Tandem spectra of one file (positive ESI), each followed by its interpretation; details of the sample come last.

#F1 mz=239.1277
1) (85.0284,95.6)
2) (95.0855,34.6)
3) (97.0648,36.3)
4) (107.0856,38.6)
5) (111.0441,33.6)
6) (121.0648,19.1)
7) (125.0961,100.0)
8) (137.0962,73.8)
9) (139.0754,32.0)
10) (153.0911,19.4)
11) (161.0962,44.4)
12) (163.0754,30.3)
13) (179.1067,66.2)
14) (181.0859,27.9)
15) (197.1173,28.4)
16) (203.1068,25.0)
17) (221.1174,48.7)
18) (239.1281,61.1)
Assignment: Ion C13H19O4+, likely [M+H]+ of C13H18O4; structure open. Retention time: 520 s.
Peak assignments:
239.1281 precursor
221.1174 C13H17O3+
203.1068 C13H15O2+
197.1173 C11H17O3+
181.0859 C10H13O3+
179.1067 C11H15O2+
163.0754 C10H11O2+
161.0962 C11H13O+
153.0911 C9H13O2+
139.0754 C8H11O2+
137.0962 C9H13O+
125.0961 C8H13O+
121.0648 C8H9O+
111.0441 C6H7O2+
107.0856 C8H11+
97.0648 C6H9O+
95.0855 C7H11+
85.0284 C4H5O2+

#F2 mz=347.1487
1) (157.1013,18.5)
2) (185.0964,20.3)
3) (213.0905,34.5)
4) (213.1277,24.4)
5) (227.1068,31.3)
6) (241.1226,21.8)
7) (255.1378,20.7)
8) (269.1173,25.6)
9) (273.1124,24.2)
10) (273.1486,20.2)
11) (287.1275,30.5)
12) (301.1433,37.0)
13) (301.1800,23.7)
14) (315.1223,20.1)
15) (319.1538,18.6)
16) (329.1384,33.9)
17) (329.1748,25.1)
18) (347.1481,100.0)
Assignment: The ion is C19H23O6+. Retention time: 521 s.
Peak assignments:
347.1481 precursor
329.1384 C19H21O5+
319.1538 C18H23O5+
315.1223 C18H19O5+
301.1433 C18H21O4+
287.1275 C17H19O4+
273.1486 C17H21O3+
273.1124 C16H17O4+
269.1173 C17H17O3+
255.1378 C17H19O2+
241.1226 C16H17O2+
227.1068 C15H15O2+
213.1277 C15H17O+
213.0905 C14H13O2+
185.0964 C13H13O+
157.1013 C12H13+

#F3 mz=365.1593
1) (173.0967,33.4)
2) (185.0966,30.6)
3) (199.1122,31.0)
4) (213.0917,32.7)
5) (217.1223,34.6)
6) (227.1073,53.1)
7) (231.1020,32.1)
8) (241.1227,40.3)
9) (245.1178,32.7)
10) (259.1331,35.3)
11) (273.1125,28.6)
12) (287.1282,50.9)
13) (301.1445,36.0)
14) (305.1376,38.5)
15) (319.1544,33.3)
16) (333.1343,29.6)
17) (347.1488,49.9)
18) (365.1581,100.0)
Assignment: Ion C19H25O7+, likely [M+H]+ of C19H24O7; structure open. Retention time: 521 s.
Peak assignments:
365.1581 precursor
347.1488 C19H23O6+
333.1343 C18H21O6+
319.1544 C18H23O5+
305.1376 C17H21O5+
301.1445 C18H21O4+
287.1282 C17H19O4+
273.1125 C16H17O4+
259.1331 C16H19O3+
245.1178 C15H17O3+
241.1227 C16H17O2+
231.1020 C14H15O3+
227.1073 C15H15O2+
217.1223 C14H17O2+
213.0917 C14H13O2+
199.1122 C14H15O+
185.0966 C13H13O+
173.0967 C12H13O+

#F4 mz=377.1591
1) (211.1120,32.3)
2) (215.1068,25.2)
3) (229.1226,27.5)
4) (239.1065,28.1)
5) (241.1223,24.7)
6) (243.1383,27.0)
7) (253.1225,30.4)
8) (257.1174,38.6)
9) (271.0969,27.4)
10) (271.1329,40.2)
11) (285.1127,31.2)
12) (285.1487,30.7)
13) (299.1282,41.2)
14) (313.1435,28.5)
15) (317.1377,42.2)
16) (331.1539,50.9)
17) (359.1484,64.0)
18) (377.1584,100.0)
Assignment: The ion is C20H25O7+. Retention time: 521 s.
Peak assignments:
377.1584 precursor
359.1484 C20H23O6+
331.1539 C19H23O5+
317.1377 C18H21O5+
313.1435 C19H21O4+
299.1282 C18H19O4+
285.1487 C18H21O3+
285.1127 C17H17O4+
271.1329 C17H19O3+
271.0969 C16H15O4+
257.1174 C16H17O3+
253.1225 C17H17O2+
243.1383 C16H19O2+
241.1223 C16H17O2+
239.1065 C16H15O2+
229.1226 C15H17O2+
215.1068 C14H15O2+
211.1120 C15H15O+

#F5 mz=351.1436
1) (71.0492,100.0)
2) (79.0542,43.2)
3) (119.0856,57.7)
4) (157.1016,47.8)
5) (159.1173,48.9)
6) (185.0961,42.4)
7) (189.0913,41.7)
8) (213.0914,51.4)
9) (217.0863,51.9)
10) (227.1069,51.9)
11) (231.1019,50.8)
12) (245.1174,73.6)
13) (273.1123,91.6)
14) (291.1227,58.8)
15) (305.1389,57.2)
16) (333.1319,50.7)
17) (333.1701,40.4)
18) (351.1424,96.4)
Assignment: Ion C18H23O7+, likely [M+H]+ of C18H22O7; structure open. Retention time: 523 s.
Peak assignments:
351.1424 precursor
305.1389 C17H21O5+
291.1227 C16H19O5+
273.1123 C16H17O4+
245.1174 C15H17O3+
231.1019 C14H15O3+
227.1069 C15H15O2+
217.0863 C13H13O3+
213.0914 C14H13O2+
189.0913 C12H13O2+
185.0961 C13H13O+
159.1173 C12H15+
157.1016 C12H13+
119.0856 C9H11+
79.0542 C6H7+
71.0492 C4H7O+
Chance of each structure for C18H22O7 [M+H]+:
CC(C)C1OC(=O)C2=C1C(O)C1OC(=O)C3(C)C(O)C4OC4C2(C)C13, p=0.07
CC1C(=O)OC2CC34C5CC(C(C)(C)C)C3C(=O)OC4(C(=O)O5)C21O, p=0.07
none of these, p=0.86

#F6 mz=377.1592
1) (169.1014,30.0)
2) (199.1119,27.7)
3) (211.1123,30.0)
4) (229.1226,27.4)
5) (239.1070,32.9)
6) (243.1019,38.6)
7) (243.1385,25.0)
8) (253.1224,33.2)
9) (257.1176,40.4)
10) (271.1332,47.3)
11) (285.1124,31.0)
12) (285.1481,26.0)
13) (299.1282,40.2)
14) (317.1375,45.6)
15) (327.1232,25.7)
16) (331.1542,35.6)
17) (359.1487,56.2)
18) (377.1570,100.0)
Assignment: Unassigned. Retention time: 528 s.

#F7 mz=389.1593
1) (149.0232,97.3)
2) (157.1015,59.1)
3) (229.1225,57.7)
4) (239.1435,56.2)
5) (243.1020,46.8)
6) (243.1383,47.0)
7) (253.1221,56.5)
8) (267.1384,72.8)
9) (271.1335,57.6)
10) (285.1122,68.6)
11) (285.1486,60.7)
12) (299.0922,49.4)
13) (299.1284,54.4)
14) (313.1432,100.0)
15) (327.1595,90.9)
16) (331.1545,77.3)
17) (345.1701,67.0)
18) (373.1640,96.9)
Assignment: Best ion formula, uncertain: C21H25O7+. Retention time: 528 s.
Peak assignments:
345.1701 C20H25O5+
331.1545 C19H23O5+
327.1595 C20H23O4+
313.1432 C19H21O4+
299.1284 C18H19O4+
299.0922 C17H15O5+
285.1486 C18H21O3+
285.1122 C17H17O4+
271.1335 C17H19O3+
267.1384 C18H19O2+
253.1221 C17H17O2+
243.1383 C16H19O2+
243.1020 C15H15O3+
239.1435 C17H19O+
229.1225 C15H17O2+
157.1015 C12H13+
149.0232 C8H5O3+

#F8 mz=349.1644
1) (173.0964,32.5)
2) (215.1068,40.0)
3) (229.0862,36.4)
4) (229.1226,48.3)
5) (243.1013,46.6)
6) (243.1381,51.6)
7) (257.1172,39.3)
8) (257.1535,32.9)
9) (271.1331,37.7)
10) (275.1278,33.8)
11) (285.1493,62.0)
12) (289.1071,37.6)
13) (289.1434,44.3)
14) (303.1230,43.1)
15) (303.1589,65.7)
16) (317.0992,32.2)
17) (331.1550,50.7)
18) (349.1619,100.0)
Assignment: No confident match or formula. Retention time: 528 s.

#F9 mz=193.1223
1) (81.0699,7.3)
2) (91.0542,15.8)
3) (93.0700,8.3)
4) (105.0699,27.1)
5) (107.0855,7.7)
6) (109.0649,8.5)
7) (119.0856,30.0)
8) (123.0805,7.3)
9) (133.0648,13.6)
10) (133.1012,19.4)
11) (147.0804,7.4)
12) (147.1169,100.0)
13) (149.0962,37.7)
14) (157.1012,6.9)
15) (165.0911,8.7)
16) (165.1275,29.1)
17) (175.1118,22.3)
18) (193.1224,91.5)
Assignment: The ion is C12H17O2+. Retention time: 531 s.
Peak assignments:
193.1224 precursor
175.1118 C12H15O+
165.1275 C11H17O+
165.0911 C10H13O2+
157.1012 C12H13+
149.0962 C10H13O+
147.1169 C11H15+
147.0804 C10H11O+
133.1012 C10H13+
133.0648 C9H9O+
123.0805 C8H11O+
119.0856 C9H11+
109.0649 C7H9O+
107.0855 C8H11+
105.0699 C8H9+
93.0700 C7H9+
91.0542 C7H7+
81.0699 C6H9+

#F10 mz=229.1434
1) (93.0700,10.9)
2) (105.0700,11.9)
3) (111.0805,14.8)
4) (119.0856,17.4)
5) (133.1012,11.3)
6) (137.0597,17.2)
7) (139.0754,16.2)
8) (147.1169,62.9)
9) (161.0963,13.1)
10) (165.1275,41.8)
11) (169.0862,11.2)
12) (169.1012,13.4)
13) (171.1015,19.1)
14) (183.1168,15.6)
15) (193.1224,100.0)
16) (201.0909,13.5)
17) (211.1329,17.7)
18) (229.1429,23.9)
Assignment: Ion C12H21O4+, likely [M+H]+ of C12H20O4; structure open. Retention time: 532 s.
Peak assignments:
229.1429 precursor
211.1329 C12H19O3+
193.1224 C12H17O2+
171.1015 C9H15O3+
169.0862 C9H13O3+
165.1275 C11H17O+
161.0963 C11H13O+
147.1169 C11H15+
139.0754 C8H11O2+
133.1012 C10H13+
119.0856 C9H11+
111.0805 C7H11O+
105.0700 C8H9+
93.0700 C7H9+

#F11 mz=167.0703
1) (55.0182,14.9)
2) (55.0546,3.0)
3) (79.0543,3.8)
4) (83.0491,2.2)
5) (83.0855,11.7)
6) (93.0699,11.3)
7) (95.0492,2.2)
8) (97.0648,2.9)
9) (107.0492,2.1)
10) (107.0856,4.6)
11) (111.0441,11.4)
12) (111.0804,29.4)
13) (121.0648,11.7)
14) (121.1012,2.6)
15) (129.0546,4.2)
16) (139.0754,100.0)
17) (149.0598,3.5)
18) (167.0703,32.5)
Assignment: The ion is C9H11O3+. Retention time: 533 s.
Peak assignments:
167.0703 precursor
139.0754 C8H11O2+
129.0546 C6H9O3+
121.0648 C8H9O+
111.0804 C7H11O+
111.0441 C6H7O2+
93.0699 C7H9+
83.0855 C6H11+
55.0182 C3H3O+

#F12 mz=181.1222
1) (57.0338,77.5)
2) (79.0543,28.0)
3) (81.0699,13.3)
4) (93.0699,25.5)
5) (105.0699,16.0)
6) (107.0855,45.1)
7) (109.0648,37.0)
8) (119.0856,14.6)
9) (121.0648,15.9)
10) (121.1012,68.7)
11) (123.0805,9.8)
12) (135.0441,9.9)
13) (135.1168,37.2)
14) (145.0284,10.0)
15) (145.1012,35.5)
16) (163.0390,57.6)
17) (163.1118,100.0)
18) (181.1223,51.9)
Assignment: Ion C11H17O2+, likely [M+H]+ of C11H16O2; structure open. Retention time: 534 s.
Peak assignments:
181.1223 precursor
163.1118 C11H15O+
145.1012 C11H13+
135.1168 C10H15+
123.0805 C8H11O+
121.1012 C9H13+
121.0648 C8H9O+
119.0856 C9H11+
109.0648 C7H9O+
107.0855 C8H11+
105.0699 C8H9+
93.0699 C7H9+
81.0699 C6H9+
79.0543 C6H7+
57.0338 C3H5O+

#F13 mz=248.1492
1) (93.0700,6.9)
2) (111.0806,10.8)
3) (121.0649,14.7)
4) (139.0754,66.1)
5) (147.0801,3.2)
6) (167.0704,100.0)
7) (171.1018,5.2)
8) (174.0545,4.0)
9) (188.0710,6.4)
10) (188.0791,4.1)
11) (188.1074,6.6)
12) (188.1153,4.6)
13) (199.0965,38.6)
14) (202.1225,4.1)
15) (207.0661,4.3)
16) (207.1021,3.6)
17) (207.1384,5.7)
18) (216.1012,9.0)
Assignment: Ion C11H22NO5+, likely [M+NH4]+ of C11H18O5; structure open. Likely class: Keto acids and derivatives. Retention time: 535 s.
Peak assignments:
199.0965 C10H15O4+
171.1018 C9H15O3+
167.0704 C9H11O3+
139.0754 C8H11O2+
121.0649 C8H9O+
111.0806 C7H11O+
93.0700 C7H9+

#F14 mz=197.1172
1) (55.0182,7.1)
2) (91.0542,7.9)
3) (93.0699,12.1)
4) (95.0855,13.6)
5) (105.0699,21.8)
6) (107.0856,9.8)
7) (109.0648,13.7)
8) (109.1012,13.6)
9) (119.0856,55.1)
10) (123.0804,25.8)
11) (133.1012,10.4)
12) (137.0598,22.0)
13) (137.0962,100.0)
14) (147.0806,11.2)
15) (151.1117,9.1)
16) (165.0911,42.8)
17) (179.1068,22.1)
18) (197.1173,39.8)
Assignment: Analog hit: Methyl jasmonate | CCC=CCC1C(=O)CCC1CC(=O)OC | [M+H]+ | delta -28.0313 | -C2H4. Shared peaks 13, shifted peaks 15. Formula C11H16O3, [M+H]+. The formula is firmer than the structure. Retention time: 539 s.
Peak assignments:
197.1173 precursor
179.1068 C11H15O2+
165.0911 C10H13O2+
151.1117 C10H15O+
147.0806 C10H11O+
137.0962 C9H13O+
137.0598 C8H9O2+
133.1012 C10H13+
123.0804 C8H11O+
119.0856 C9H11+
109.1012 C8H13+
109.0648 C7H9O+
107.0856 C8H11+
105.0699 C8H9+
95.0855 C7H11+
93.0699 C7H9+
91.0542 C7H7+
55.0182 C3H3O+

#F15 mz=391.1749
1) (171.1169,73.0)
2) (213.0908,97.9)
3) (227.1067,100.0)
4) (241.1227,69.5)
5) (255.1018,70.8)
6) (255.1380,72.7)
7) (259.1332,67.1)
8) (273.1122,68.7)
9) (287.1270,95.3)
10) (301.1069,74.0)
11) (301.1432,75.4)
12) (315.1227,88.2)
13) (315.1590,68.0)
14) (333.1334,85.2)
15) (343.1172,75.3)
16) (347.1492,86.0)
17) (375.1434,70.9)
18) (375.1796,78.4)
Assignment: The ion is C21H27O7+. Retention time: 539 s.
Peak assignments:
375.1434 C20H23O7+
347.1492 C19H23O6+
343.1172 C19H19O6+
333.1334 C18H21O6+
315.1590 C19H23O4+
315.1227 C18H19O5+
301.1432 C18H21O4+
301.1069 C17H17O5+
287.1270 C17H19O4+
273.1122 C16H17O4+
259.1332 C16H19O3+
255.1380 C17H19O2+
255.1018 C16H15O3+
241.1227 C16H17O2+
227.1067 C15H15O2+
213.0908 C14H13O2+
171.1169 C13H15+

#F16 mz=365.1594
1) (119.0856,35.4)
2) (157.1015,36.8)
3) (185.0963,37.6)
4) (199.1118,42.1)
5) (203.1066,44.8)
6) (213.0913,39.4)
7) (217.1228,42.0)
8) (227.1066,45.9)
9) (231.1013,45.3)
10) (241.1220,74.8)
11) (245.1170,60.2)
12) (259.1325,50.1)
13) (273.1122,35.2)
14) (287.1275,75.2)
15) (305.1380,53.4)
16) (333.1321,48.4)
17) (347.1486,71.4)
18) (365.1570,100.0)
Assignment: Unknown. Retention time: 540 s.

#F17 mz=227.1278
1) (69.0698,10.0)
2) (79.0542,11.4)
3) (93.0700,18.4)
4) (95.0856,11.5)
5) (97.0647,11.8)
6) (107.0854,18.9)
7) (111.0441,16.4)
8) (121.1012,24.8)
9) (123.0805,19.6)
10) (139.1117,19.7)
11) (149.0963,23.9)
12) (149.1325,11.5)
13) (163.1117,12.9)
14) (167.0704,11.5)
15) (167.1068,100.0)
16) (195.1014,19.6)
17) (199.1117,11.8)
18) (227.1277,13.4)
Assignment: The ion is C12H19O4+. Retention time: 542 s.
Peak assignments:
227.1277 precursor
195.1014 C11H15O3+
167.1068 C10H15O2+
167.0704 C9H11O3+
163.1117 C11H15O+
149.1325 C11H17+
149.0963 C10H13O+
139.1117 C9H15O+
123.0805 C8H11O+
121.1012 C9H13+
111.0441 C6H7O2+
107.0854 C8H11+
97.0647 C6H9O+
95.0856 C7H11+
93.0700 C7H9+
79.0542 C6H7+
69.0698 C5H9+

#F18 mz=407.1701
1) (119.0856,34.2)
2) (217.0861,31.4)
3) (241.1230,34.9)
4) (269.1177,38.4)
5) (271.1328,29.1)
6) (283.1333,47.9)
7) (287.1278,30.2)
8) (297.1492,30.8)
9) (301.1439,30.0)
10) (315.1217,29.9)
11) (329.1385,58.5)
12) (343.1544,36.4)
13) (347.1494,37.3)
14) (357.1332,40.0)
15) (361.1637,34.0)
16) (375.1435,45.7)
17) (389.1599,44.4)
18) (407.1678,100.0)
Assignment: Ion C21H27O8+, likely [M+H]+ of C21H26O8; structure open. Retention time: 543 s.
Peak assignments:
407.1678 precursor
389.1599 C21H25O7+
375.1435 C20H23O7+
361.1637 C20H25O6+
357.1332 C20H21O6+
347.1494 C19H23O6+
343.1544 C20H23O5+
329.1385 C19H21O5+
315.1217 C18H19O5+
301.1439 C18H21O4+
297.1492 C19H21O3+
287.1278 C17H19O4+
283.1333 C18H19O3+
271.1328 C17H19O3+
269.1177 C17H17O3+
241.1230 C16H17O2+
217.0861 C13H13O3+
119.0856 C9H11+
Chance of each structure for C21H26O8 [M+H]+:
COC(=O)CC1C(C)C(=O)OC2CC3C(C)=CC(=O)C(O)C3(C)C3C(=O)OCC213, p=0.07
Ailantinol A, COC(=O)C(C)C1CC(=O)OC2CC3C(C)=CC(=O)C(O)C3(C)C3C(=O)OCC213, p=0.06
none of these, p=0.87

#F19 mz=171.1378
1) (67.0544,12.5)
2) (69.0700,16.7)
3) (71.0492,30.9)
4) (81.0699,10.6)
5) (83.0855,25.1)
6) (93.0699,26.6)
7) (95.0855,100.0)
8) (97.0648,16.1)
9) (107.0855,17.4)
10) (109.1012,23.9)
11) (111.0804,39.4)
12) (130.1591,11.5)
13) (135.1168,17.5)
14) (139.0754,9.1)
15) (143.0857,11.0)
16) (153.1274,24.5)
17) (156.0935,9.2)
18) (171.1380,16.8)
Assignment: The ion is C10H19O2+. Retention time: 544 s.
Peak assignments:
171.1380 precursor
153.1274 C10H17O+
135.1168 C10H15+
111.0804 C7H11O+
109.1012 C8H13+
107.0855 C8H11+
97.0648 C6H9O+
95.0855 C7H11+
93.0699 C7H9+
83.0855 C6H11+
81.0699 C6H9+
71.0492 C4H7O+
69.0700 C5H9+
67.0544 C5H7+

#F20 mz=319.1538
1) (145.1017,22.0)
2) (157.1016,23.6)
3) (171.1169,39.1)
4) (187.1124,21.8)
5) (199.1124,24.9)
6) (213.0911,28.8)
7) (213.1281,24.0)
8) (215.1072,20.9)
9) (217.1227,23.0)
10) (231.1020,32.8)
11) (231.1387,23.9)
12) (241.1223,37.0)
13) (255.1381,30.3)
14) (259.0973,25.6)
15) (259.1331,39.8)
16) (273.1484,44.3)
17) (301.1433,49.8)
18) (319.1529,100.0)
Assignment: The ion is C18H23O5+. Retention time: 545 s.
Peak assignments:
319.1529 precursor
301.1433 C18H21O4+
273.1484 C17H21O3+
259.1331 C16H19O3+
259.0973 C15H15O4+
255.1381 C17H19O2+
241.1223 C16H17O2+
231.1387 C15H19O2+
231.1020 C14H15O3+
217.1227 C14H17O2+
215.1072 C14H15O2+
213.1281 C15H17O+
213.0911 C14H13O2+
199.1124 C14H15O+
187.1124 C13H15O+
171.1169 C13H15+
157.1016 C12H13+
145.1017 C11H13+

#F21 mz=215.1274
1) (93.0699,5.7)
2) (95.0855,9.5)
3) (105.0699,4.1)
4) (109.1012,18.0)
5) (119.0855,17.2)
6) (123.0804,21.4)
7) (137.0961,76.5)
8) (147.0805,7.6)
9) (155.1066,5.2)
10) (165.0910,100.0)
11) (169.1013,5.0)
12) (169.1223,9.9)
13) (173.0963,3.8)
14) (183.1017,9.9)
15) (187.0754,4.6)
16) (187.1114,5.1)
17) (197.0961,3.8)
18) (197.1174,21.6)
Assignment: Ion C11H19O4+, likely [M+H]+ of C11H18O4; structure open. Retention time: 548 s.
Peak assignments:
197.1174 C11H17O3+
183.1017 C10H15O3+
169.1223 C10H17O2+
165.0910 C10H13O2+
155.1066 C9H15O2+
147.0805 C10H11O+
137.0961 C9H13O+
123.0804 C8H11O+
119.0855 C9H11+
109.1012 C8H13+
105.0699 C8H9+
95.0855 C7H11+
93.0699 C7H9+

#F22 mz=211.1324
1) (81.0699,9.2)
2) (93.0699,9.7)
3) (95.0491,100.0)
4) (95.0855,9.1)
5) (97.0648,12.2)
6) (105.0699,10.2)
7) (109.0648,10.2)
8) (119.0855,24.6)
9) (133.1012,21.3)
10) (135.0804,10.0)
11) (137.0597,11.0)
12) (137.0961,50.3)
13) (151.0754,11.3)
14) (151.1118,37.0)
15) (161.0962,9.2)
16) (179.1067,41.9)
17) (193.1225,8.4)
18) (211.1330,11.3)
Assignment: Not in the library, but it fragments like Methyl jasmonate (CCC=CCC1C(=O)CCC1CC(=O)OC) offset by -14.0157 = -CH2. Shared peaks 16, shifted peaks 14. Likely C12H18O3, observed as [M+H]+. Reads as one CH2 fewer (demethylated form or lower homolog). Treat the relationship as a lead only. Retention time: 548 s.
Peak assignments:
211.1330 precursor
193.1225 C12H17O2+
179.1067 C11H15O2+
161.0962 C11H13O+
151.1118 C10H15O+
151.0754 C9H11O2+
137.0961 C9H13O+
137.0597 C8H9O2+
135.0804 C9H11O+
133.1012 C10H13+
119.0855 C9H11+
109.0648 C7H9O+
105.0699 C8H9+
97.0648 C6H9O+
95.0855 C7H11+
95.0491 C6H7O+
93.0699 C7H9+
81.0699 C6H9+

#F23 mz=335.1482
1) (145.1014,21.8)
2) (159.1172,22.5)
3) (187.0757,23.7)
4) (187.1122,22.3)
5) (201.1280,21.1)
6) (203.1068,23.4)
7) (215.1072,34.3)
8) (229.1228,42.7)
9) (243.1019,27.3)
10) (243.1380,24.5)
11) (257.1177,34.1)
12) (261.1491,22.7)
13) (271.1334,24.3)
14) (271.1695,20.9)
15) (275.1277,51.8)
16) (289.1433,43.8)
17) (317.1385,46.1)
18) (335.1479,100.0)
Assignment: The ion is C18H23O6+. Retention time: 549 s.
Peak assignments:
335.1479 precursor
317.1385 C18H21O5+
289.1433 C17H21O4+
275.1277 C16H19O4+
271.1334 C17H19O3+
261.1491 C16H21O3+
257.1177 C16H17O3+
243.1380 C16H19O2+
243.1019 C15H15O3+
229.1228 C15H17O2+
215.1072 C14H15O2+
203.1068 C13H15O2+
201.1280 C14H17O+
187.1122 C13H15O+
187.0757 C12H11O2+
159.1172 C12H15+
145.1014 C11H13+

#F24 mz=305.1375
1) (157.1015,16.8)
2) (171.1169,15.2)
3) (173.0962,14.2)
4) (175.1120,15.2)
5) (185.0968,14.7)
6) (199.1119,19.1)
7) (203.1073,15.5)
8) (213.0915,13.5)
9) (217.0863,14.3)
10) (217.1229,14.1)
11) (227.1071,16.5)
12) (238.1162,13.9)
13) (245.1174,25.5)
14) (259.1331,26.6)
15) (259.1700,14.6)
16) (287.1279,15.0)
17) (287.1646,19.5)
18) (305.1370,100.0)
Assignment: The ion is C17H21O5+. Retention time: 551 s.
Peak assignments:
305.1370 precursor
287.1279 C17H19O4+
259.1331 C16H19O3+
245.1174 C15H17O3+
227.1071 C15H15O2+
217.1229 C14H17O2+
217.0863 C13H13O3+
213.0915 C14H13O2+
203.1073 C13H15O2+
199.1119 C14H15O+
185.0968 C13H13O+
175.1120 C12H15O+
173.0962 C12H13O+
171.1169 C13H15+
157.1015 C12H13+

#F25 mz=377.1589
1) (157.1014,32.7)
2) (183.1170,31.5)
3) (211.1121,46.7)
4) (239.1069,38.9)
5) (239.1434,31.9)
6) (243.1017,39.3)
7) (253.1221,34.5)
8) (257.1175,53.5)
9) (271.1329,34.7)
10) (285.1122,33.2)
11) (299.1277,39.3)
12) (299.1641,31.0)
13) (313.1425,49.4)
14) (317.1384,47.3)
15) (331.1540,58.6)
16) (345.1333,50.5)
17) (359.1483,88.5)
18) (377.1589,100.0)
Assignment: The ion is C20H25O7+. Retention time: 551 s.
Peak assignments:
377.1589 precursor
359.1483 C20H23O6+
345.1333 C19H21O6+
331.1540 C19H23O5+
317.1384 C18H21O5+
313.1425 C19H21O4+
299.1641 C19H23O3+
299.1277 C18H19O4+
285.1122 C17H17O4+
271.1329 C17H19O3+
257.1175 C16H17O3+
253.1221 C17H17O2+
243.1017 C15H15O3+
239.1434 C17H19O+
239.1069 C16H15O2+
211.1121 C15H15O+
183.1170 C14H15+
157.1014 C12H13+

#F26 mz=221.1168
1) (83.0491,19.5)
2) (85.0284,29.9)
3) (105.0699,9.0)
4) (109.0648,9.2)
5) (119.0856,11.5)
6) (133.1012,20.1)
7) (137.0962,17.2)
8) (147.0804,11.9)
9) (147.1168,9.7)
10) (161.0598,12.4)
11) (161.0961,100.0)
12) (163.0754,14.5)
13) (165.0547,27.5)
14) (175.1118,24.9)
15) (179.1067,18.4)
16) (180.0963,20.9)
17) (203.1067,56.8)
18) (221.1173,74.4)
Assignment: The ion is C13H17O3+. Retention time: 551 s.
Peak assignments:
221.1173 precursor
203.1067 C13H15O2+
179.1067 C11H15O2+
175.1118 C12H15O+
165.0547 C9H9O3+
163.0754 C10H11O2+
161.0961 C11H13O+
161.0598 C10H9O2+
147.1168 C11H15+
147.0804 C10H11O+
137.0962 C9H13O+
133.1012 C10H13+
119.0856 C9H11+
109.0648 C7H9O+
105.0699 C8H9+
85.0284 C4H5O2+
83.0491 C5H7O+

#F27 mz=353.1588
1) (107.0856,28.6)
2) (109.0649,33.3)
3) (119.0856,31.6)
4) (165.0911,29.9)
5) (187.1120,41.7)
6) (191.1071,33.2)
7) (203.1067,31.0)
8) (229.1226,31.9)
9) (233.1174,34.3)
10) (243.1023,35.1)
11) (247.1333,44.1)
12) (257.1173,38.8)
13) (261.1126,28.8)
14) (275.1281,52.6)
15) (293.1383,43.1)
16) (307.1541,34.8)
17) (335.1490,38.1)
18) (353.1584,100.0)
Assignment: Ion C18H25O7+, likely [M+H]+ of C18H24O7; structure open. Retention time: 553 s.
Peak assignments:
353.1584 precursor
335.1490 C18H23O6+
307.1541 C17H23O5+
293.1383 C16H21O5+
275.1281 C16H19O4+
261.1126 C15H17O4+
257.1173 C16H17O3+
247.1333 C15H19O3+
243.1023 C15H15O3+
233.1174 C14H17O3+
229.1226 C15H17O2+
203.1067 C13H15O2+
191.1071 C12H15O2+
187.1120 C13H15O+
165.0911 C10H13O2+
119.0856 C9H11+
109.0649 C7H9O+
107.0856 C8H11+

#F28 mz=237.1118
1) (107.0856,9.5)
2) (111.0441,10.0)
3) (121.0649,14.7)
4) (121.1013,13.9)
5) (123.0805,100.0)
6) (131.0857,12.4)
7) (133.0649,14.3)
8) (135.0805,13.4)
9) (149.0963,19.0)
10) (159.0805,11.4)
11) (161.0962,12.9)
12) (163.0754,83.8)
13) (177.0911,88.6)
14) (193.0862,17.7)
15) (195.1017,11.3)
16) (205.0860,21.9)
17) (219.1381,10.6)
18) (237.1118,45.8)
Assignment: The ion is C13H17O4+. Retention time: 554 s.
Peak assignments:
237.1118 precursor
205.0860 C12H13O3+
195.1017 C11H15O3+
193.0862 C11H13O3+
177.0911 C11H13O2+
163.0754 C10H11O2+
161.0962 C11H13O+
159.0805 C11H11O+
149.0963 C10H13O+
135.0805 C9H11O+
133.0649 C9H9O+
131.0857 C10H11+
123.0805 C8H11O+
121.1013 C9H13+
121.0649 C8H9O+
111.0441 C6H7O2+
107.0856 C8H11+

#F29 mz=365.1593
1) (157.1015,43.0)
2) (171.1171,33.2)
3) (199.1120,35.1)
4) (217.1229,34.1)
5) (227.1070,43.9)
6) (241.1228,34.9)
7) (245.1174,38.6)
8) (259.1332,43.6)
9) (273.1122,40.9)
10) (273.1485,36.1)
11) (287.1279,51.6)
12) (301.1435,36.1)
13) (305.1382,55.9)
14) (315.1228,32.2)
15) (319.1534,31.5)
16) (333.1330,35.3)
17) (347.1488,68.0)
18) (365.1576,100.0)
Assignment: Ion C19H25O7+, likely [M+H]+ of C19H24O7; structure open. Retention time: 557 s.
Peak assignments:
365.1576 precursor
347.1488 C19H23O6+
333.1330 C18H21O6+
319.1534 C18H23O5+
315.1228 C18H19O5+
305.1382 C17H21O5+
301.1435 C18H21O4+
287.1279 C17H19O4+
273.1485 C17H21O3+
273.1122 C16H17O4+
259.1332 C16H19O3+
245.1174 C15H17O3+
241.1228 C16H17O2+
227.1070 C15H15O2+
217.1229 C14H17O2+
199.1120 C14H15O+
171.1171 C13H15+
157.1015 C12H13+

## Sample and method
Listed for the study as a whole: Synechococcus, environmental samples
MS platform: Q Exactive
Preparation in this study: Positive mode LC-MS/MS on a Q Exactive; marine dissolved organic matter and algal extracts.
This injection: method: positive mode MS/MS, Q Exactive
Data set: DOM Interlab-LCMS 2021 - lab22
Accession: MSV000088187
